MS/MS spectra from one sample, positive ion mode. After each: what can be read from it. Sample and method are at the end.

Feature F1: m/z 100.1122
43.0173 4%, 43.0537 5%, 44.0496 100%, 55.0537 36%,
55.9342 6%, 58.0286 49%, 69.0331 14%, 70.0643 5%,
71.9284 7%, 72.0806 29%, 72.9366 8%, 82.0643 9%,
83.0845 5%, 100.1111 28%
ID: C6H14N+; most likely C6H13N as [M+H]+. No structure assigned.
Chance of each structure for C6H13N [M+H]+: CC1CCCCN1: 13%; Cyclohexylamine, NC1CCCCC1: 6%; 2,5-dimethylpyrrolidine, CC1CCC(C)N1: 3%; something else: 78%

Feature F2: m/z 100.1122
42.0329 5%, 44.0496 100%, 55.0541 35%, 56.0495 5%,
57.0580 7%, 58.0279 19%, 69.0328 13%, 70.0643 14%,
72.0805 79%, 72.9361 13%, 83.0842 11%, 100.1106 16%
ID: C6H14N+; most likely C6H13N as [M+H]+. No structure assigned.
Chance of each structure for C6H13N [M+H]+: CC1CCCCN1: 13%; Cyclohexylamine, NC1CCCCC1: 6%; 2,5-dimethylpyrrolidine, CC1CCC(C)N1: 3%; something else: 78%

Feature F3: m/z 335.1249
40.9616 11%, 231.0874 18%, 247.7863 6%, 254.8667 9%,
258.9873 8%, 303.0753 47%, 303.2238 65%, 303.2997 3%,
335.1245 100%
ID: No annotation.

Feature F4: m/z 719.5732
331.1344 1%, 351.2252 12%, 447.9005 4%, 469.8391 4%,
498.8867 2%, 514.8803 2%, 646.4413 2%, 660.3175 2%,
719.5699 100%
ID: No confident match or formula.

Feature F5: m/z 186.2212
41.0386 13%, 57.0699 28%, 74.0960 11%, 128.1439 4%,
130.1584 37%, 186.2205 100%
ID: The ion is C12H28N+. Likely class: Organonitrogen compounds.

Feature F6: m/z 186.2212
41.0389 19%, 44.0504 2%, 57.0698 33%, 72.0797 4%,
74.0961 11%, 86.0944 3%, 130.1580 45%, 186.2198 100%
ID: The ion is C12H28N+. Likely class: Organonitrogen compounds.

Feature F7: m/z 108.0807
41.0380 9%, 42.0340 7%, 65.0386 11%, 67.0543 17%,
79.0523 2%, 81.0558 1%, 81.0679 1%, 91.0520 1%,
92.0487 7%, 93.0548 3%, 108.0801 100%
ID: 2,6-Dimethylpyridine, C7H9N, [M+H]+, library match (level 2). SMILES Cc1cccc(C)n1. Belongs to Pyridines and derivatives. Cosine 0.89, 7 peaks.

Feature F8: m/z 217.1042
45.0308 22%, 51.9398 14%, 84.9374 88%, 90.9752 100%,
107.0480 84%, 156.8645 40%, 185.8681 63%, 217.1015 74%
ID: No confident match or formula.

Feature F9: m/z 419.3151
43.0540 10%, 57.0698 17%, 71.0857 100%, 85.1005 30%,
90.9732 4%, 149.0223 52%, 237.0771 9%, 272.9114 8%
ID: Level 2: Bis(3,5,5-trimethylhexyl) phthalate | C26H42O4 | [M+H]+ | CC(CCOC(=O)c1ccccc1C(=O)OCCC(C)CC(C)(C)C)CC(C)(C)C Stereochemistry is not determined. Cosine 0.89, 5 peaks.

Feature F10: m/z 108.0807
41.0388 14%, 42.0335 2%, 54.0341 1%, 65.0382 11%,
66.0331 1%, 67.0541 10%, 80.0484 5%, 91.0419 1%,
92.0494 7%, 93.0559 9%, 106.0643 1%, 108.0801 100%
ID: Level 2: 2,6-Dimethylpyridine | C7H9N | [M+H]+ | Cc1cccc(C)n1. Compound class: Organoheterocyclic compounds > Pyridines and derivatives. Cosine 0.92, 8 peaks.

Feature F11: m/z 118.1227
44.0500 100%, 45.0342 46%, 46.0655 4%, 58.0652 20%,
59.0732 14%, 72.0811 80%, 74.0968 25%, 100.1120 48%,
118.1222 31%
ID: [M+H]+, C6H15NO, CCN(CC)CCO, N,N-Diethylethanolamine [level 2]. Belongs to Organonitrogen compounds. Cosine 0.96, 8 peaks.

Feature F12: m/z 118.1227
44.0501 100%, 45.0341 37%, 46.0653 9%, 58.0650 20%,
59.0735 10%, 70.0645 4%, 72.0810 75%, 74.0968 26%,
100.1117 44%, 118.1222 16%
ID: N,N-Diethylethanolamine, C6H15NO, [M+H]+, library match (level 2). SMILES CCN(CC)CCO. Compound class: Organonitrogen compounds. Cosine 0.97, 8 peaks.

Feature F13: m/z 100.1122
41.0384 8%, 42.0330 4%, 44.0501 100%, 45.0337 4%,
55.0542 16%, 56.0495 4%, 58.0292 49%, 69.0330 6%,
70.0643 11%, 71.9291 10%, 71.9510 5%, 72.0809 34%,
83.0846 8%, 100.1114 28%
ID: C6H14N+; most likely C6H13N as [M+H]+. No structure assigned.
Chance of each structure for C6H13N [M+H]+: CC1CCCCN1: 13%; Cyclohexylamine, NC1CCCCC1: 6%; 2,5-dimethylpyrrolidine, CC1CCC(C)N1: 3%; something else: 78%

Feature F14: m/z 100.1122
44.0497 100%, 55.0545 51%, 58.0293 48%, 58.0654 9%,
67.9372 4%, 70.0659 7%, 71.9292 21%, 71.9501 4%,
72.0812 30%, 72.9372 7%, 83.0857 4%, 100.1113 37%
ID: C6H14N+; most likely C6H13N as [M+H]+. No structure assigned.
Chance of each structure for C6H13N [M+H]+: CC1CCCCN1: 13%; Cyclohexylamine, NC1CCCCC1: 6%; 2,5-dimethylpyrrolidine, CC1CCC(C)N1: 3%; something else: 78%

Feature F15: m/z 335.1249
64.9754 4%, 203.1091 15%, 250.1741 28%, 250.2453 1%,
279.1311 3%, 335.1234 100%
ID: No confident match or formula.

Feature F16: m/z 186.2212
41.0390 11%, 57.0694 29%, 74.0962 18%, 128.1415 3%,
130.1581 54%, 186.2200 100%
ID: [M+H]+, C12H27N, CCCCN(CCCC)CCCC, Tributylamine [level 2]. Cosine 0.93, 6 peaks.

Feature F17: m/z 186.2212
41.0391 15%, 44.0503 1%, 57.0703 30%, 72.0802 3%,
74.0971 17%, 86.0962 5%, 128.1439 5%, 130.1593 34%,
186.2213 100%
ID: Neutral formula C12H27N ([M+H]+); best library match Tributylamine, SMILES CCCCN(CCCC)CCCC. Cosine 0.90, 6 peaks.

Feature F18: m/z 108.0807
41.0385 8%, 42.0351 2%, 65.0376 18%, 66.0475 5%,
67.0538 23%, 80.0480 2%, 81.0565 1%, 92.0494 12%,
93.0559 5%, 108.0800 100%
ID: [M+H]+, C7H9N, Cc1cccc(C)n1, 2,6-Dimethylpyridine [level 2]. (Pyridines and derivatives). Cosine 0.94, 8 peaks.

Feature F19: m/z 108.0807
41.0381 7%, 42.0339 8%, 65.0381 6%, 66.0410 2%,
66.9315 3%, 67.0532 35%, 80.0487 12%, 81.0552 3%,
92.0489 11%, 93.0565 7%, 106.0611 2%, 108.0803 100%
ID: Putatively 2,6-Dimethylpyridine (C7H9N, [M+H]+): Cc1cccc(C)n1. (Pyridines and derivatives). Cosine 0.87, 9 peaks.

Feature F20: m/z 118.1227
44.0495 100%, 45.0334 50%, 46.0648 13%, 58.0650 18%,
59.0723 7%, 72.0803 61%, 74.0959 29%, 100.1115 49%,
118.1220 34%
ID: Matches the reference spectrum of N,N-Diethylethanolamine. Formula C6H15NO, ion [M+H]+, structure CCN(CC)CCO. (Organonitrogen compounds). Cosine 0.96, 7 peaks.

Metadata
Sample origin: Homo sapiens
Instrument: 6545 Q-TOF LC/MS
Dataset: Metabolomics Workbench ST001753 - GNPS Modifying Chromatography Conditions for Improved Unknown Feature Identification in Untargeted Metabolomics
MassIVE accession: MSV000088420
